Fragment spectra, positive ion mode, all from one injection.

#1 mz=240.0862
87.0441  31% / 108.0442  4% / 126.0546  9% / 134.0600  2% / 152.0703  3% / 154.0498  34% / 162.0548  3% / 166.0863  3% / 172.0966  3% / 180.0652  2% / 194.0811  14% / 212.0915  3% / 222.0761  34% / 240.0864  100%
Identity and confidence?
Likely formula C11H13NO5 ([M+H]+, ion C11H14NO5+). Observed at 1.6 min.
Peak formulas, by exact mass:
240.0864 C11H14NO5+ precursor
222.0761 C11H12NO4+
212.0915 C10H14NO4+
194.0811 C10H12NO3+
180.0652 C9H10NO3+
166.0863 C9H12NO2+
162.0548 C9H8NO2+
154.0498 C7H8NO3+
152.0703 C8H10NO2+
134.0600 C8H8NO+
126.0546 C6H8NO2+
108.0442 C6H6NO+
87.0441 C4H7O2+

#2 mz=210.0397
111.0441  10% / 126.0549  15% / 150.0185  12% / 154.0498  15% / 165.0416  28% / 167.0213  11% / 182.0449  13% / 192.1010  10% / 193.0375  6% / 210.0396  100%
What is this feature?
Likely formula C9H7NO5 ([M+H]+, ion C9H8NO5+). Observed at 1.6 min.
Peak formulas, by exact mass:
210.0396 C9H8NO5+ precursor
193.0375 C9H7NO4+•
182.0449 C8H8NO4+
167.0213 C7H5NO4+•
165.0416 C8H7NO3+•
154.0498 C7H8NO3+
150.0185 C7H4NO3+
126.0549 C6H8NO2+
111.0441 C6H7O2+

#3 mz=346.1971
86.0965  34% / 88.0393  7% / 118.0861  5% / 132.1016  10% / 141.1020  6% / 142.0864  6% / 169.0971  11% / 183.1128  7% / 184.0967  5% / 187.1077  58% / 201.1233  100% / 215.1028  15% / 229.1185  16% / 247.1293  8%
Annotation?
Likely formula C15H27N3O6 ([M+H]+, ion C15H28N3O6+). Observed at 1.9 min.
Peak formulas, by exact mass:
247.1293 C10H19N2O5+
229.1185 C10H17N2O4+
215.1028 C9H15N2O4+
201.1233 C9H17N2O3+
187.1077 C8H15N2O3+
184.0967 C9H14NO3+
183.1128 C9H15N2O2+
169.0971 C8H13N2O2+
142.0864 C7H12NO2+
141.1020 C7H13N2O+
132.1016 C6H14NO2+
118.0861 C5H12NO2+
88.0393 C3H6NO2+
86.0965 C5H12N+
Candidates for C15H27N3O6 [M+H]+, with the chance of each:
Val-Asp-Ile, CCC(C)C(NC(=O)C(CC(=O)O)NC(=O)C(N)C(C)C)C(=O)O, p=0.06
Asp-Val-Ile, CCC(C)C(NC(=O)C(NC(=O)C(N)CC(=O)O)C(C)C)C(=O)O, p=0.04
Leu-Asp-Val, CC(C)CC(N)C(=O)NC(CC(=O)O)C(=O)NC(C(=O)O)C(C)C, p=0.04
Val-Asp-Leu, CC(C)CC(NC(=O)C(CC(=O)O)NC(=O)C(N)C(C)C)C(=O)O, p=0.03
Asp-Val-Leu, CC(C)CC(NC(=O)C(NC(=O)C(N)CC(=O)O)C(C)C)C(=O)O, p=0.03
other, p=0.80

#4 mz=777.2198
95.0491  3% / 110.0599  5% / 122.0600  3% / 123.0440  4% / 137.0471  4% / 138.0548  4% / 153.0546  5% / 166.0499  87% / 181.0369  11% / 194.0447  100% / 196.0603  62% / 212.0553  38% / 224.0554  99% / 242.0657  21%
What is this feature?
Unknown. Observed at 2.0 min.

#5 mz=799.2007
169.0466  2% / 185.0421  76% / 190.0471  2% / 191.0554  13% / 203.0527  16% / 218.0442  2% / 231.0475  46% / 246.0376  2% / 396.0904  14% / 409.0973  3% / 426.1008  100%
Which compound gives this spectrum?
No annotation. Observed at 2.1 min.

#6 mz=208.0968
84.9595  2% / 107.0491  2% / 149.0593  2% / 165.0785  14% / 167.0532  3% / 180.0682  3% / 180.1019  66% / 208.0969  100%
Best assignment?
The ion is C11H14NO3+. Observed at 2.1 min.
Peak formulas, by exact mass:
208.0969 C11H14NO3+ precursor
180.1019 C10H14NO2+
165.0785 C9H11NO2+•

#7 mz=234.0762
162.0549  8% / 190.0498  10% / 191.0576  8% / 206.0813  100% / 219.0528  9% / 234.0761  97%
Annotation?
The ion is C12H12NO4+. Observed at 2.3 min.
Peak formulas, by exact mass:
234.0761 C12H12NO4+ precursor
206.0813 C11H12NO3+
190.0498 C10H8NO3+
162.0549 C9H8NO2+

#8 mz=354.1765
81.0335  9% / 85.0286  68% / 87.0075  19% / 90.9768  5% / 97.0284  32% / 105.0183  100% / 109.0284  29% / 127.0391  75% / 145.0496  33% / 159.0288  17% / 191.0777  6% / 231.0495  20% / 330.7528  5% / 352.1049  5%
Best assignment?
Likely formula C14H24O9 ([M+NH4]+, ion C14H28NO9+). Class: Fatty Acyls. Observed at 2.5 min.
Peak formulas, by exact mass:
159.0288 C6H7O5+
145.0496 C6H9O4+
127.0391 C6H7O3+
109.0284 C6H5O2+
105.0183 C3H5O4+
97.0284 C5H5O2+
87.0075 C3H3O3+
85.0286 C4H5O2+
81.0335 C5H5O+
Candidates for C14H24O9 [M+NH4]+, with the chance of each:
CC(C)CCOC1OC(COC(=O)CC(=O)O)C(O)C(O)C1O (in silico), p=0.07
CCCCCOC1OC(COC(=O)CC(=O)O)C(O)C(O)C1O (in silico), p=0.05
other, p=0.88

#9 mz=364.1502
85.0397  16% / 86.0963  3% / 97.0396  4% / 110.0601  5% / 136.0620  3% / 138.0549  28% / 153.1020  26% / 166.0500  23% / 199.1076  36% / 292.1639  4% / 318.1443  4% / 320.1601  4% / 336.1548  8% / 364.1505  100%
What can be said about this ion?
Ion formula probably C17H22N3O6+. Observed at 2.5 min.
Peak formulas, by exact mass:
364.1505 C17H22N3O6+ precursor
336.1548 C16H22N3O5+
320.1601 C16H22N3O4+
318.1443 C16H20N3O4+
199.1076 C9H15N2O3+
166.0500 C8H8NO3+
153.1020 C8H13N2O+
138.0549 C7H8NO2+
110.0601 C6H8NO+
97.0396 C4H5N2O+
86.0963 C5H12N+
85.0397 C3H5N2O+

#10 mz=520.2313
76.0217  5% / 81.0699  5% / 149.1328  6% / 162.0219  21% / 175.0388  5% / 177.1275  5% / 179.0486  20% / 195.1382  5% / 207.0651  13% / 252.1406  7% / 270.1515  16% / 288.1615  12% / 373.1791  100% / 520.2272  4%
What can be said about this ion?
Likely formula C22H37N3O9S ([M+H]+, ion C22H38N3O9S+). Class: Carboxylic acids and derivatives. Observed at 2.8 min.
Peak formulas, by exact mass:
520.2272 C22H38N3O9S+ precursor
373.1791 C17H29N2O5S+
288.1615 C14H26NO3S+
270.1515 C14H24NO2S+
252.1406 C14H22NOS+
207.0651 C11H11O4+
195.1382 C12H19O2+
177.1275 C12H17O+
175.0388 C10H7O3+
162.0219 C5H8NO3S+
149.1328 C11H17+
81.0699 C6H9+
76.0217 C2H6NS+

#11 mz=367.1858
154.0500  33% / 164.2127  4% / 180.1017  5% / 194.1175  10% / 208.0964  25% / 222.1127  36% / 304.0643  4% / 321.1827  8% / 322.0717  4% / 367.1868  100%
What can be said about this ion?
Likely formula C18H26N2O6 ([M+H]+, ion C18H27N2O6+). Observed at 2.9 min.
Peak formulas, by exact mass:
367.1868 C18H27N2O6+ precursor
222.1127 C12H16NO3+
208.0964 C11H14NO3+
194.1175 C11H16NO2+
180.1017 C10H14NO2+
154.0500 C7H8NO3+

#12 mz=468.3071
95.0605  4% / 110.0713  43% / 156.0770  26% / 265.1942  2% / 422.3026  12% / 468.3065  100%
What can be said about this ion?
Likely formula C24H41N3O6 ([M+H]+, ion C24H42N3O6+). Class: Carboxylic acids and derivatives. Observed at 3.2 min.
Peak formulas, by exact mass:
468.3065 C24H42N3O6+ precursor
422.3026 C23H40N3O4+
156.0770 C6H10N3O2+
110.0713 C5H8N3+
95.0605 C5H7N2+

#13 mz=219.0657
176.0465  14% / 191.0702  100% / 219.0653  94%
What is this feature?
Likely formula C12H10O4 ([M+H]+, ion C12H11O4+). Observed at 3.3 min.
Peak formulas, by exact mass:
219.0653 C12H11O4+ precursor
191.0702 C11H11O3+
176.0465 C10H8O3+•
Candidates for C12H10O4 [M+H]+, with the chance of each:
4-hydroxy-7-methoxy-3-methylnaphthalene-1,2-dione, COc1ccc2c(c1)C(=O)C(=O)C(C)=C2O, p=0.09
5-hydroxy-2-methoxy-7-methylnaphthalene-1,4-dione, COC1=CC(=O)c2c(O)cc(C)cc2C1=O, p=0.05
8-Hydroxy-2-methoxy-6-methyl-1,4-naphthoquinone, COC1=CC(=O)c2cc(C)cc(O)c2C1=O, p=0.04
other, p=0.82

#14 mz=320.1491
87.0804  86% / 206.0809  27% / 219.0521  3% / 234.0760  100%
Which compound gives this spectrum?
Ion formula probably C17H22NO5+. Observed at 3.9 min.
Peak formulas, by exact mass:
234.0760 C12H12NO4+
206.0809 C11H12NO3+
87.0804 C5H11O+

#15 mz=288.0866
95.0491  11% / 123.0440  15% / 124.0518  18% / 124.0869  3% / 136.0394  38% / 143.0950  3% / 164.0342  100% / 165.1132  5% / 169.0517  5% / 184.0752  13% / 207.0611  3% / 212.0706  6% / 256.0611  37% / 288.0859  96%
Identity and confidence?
Likely formula C15H13NO5 ([M+H]+, ion C15H14NO5+). Observed at 3.9 min.
Peak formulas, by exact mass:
288.0859 C15H14NO5+ precursor
256.0611 C14H10NO4+
212.0706 C13H10NO2+
184.0752 C12H10NO+
164.0342 C8H6NO3+
136.0394 C7H6NO2+
124.0518 C7H8O2+•
123.0440 C7H7O2+
95.0491 C6H7O+
Candidates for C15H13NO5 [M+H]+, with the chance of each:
O=C(O)c1ccc(N2C(=O)C3C4CCC(O4)C3C2=O)cc1, p=0.11
other, p=0.89

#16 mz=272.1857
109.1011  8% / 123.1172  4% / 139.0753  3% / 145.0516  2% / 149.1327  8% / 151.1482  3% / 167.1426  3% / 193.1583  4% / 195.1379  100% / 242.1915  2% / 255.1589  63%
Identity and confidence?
The ion is C14H26NO4+. Observed at 4.2 min.
Peak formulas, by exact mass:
255.1589 C14H23O4+
195.1379 C12H19O2+
149.1327 C11H17+
109.1011 C8H13+

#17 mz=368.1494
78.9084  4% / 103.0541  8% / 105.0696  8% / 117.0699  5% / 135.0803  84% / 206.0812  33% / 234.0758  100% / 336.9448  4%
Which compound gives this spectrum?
Ion formula probably C21H22NO5+. Observed at 4.3 min.
Peak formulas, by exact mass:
234.0758 C12H12NO4+
206.0812 C11H12NO3+
135.0803 C9H11O+
117.0699 C9H9+
105.0696 C8H9+
103.0541 C8H7+
Candidates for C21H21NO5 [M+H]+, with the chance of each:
CCOc1ccc2c(C(=O)NC(C)c3ccc(OC)cc3)cc(=O)oc2c1, p=0.14
CCOc1ccc2c(C(=O)NC(C)c3cccc(OC)c3)cc(=O)oc2c1, p=0.06
COc1ccc(CCNC(=O)COc2ccc3c(C)cc(=O)oc3c2)cc1, p=0.04
other, p=0.76

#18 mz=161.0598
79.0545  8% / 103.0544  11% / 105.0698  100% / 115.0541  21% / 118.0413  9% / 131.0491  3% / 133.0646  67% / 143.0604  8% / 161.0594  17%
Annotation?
The ion is C10H9O2+. Observed at 4.3 min.
Peak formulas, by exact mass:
161.0594 C10H9O2+ precursor
133.0646 C9H9O+
115.0541 C9H7+
105.0698 C8H9+
103.0544 C8H7+
79.0545 C6H7+

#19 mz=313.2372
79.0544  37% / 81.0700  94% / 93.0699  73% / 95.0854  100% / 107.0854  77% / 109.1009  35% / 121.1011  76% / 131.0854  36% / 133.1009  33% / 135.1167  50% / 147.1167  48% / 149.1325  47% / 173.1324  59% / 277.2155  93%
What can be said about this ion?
The ion is C18H33O4+. Observed at 4.6 min.
Peak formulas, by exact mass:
277.2155 C18H29O2+
149.1325 C11H17+
147.1167 C11H15+
135.1167 C10H15+
133.1009 C10H13+
131.0854 C10H11+
121.1011 C9H13+
109.1009 C8H13+
107.0854 C8H11+
95.0854 C7H11+
93.0699 C7H9+
81.0700 C6H9+
79.0544 C6H7+

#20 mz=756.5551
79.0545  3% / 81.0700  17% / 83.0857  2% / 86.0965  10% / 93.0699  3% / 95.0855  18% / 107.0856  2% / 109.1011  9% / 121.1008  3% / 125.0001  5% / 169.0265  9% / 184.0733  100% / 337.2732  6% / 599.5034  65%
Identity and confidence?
Fragments are those of a phosphatidylcholine. Mass fits PC 34:3, C42H78NO8P, as [M+H]+. Observed at 5.8 min.
Peak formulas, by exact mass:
599.5034 C39H67O4+
337.2732 C21H37O3+
184.0733 C5H15NO4P+
169.0265 C4H10O5P+
125.0001 C2H6O4P+
109.1011 C8H13+
95.0855 C7H11+
86.0965 C5H12N+
81.0700 C6H9+

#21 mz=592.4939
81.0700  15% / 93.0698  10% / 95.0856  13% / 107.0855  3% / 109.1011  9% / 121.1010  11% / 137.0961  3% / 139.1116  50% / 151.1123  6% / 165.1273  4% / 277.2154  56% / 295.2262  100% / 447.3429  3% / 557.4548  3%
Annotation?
Likely formula C36H62O5 ([M+NH4]+, ion C36H66NO5+). Observed at 6.3 min.
Peak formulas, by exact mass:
295.2262 C18H31O3+
277.2154 C18H29O2+
151.1123 C10H15O+
139.1116 C9H15O+
121.1010 C9H13+
109.1011 C8H13+
95.0856 C7H11+
93.0698 C7H9+
81.0700 C6H9+

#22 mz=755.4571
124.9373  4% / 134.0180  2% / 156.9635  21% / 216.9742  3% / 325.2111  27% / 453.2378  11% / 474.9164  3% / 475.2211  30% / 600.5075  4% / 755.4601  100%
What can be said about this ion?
No confident match or formula. Observed at 6.6 min.

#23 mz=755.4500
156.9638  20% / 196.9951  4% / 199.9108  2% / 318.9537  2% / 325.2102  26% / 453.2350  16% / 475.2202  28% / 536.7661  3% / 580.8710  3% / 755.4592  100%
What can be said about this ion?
No annotation. Observed at 6.9 min.

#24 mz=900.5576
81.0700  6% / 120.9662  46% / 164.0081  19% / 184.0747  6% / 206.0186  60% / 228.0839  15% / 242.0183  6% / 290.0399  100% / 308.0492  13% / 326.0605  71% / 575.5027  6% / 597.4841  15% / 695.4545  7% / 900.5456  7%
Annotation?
Likely formula C45H84NO13P ([M+Na]+, ion C45H84NNaO13P+). Observed at 7.7 min.
Peak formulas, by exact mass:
290.0399 C8H14NNaO7P+
242.0183 C7H10NNaO5P+
228.0839 C8H15NNaO5+
206.0186 C4H10NNaO5P+
184.0747 C12H10NO+
164.0081 C2H8NNaO4P+
81.0700 C6H9+
Candidates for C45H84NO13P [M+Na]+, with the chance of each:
CCCCCC=CCC=CCCCCCCCC(=O)OC(COC(=O)CCCCCCCCCCCCCCC)COP(=O)(O)OCCNCC1(O)OCC(O)C(O)C1O, p=0.38
CCCCCC=CCC=CCCCCCCCC(=O)OC(COC(=O)CCCCCCCCCCCCCCC)COP(=O)(O)OCCNC1OC(CO)C(O)C(O)C1O, p=0.04
other, p=0.58

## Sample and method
Organism: Zea mays, Bacillus subtilis
Instrument: Q-Exactive
Preparation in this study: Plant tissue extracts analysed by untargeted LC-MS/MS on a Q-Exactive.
Time: time point T3
Material: root
Study: Corn Time Laps II
Keywords: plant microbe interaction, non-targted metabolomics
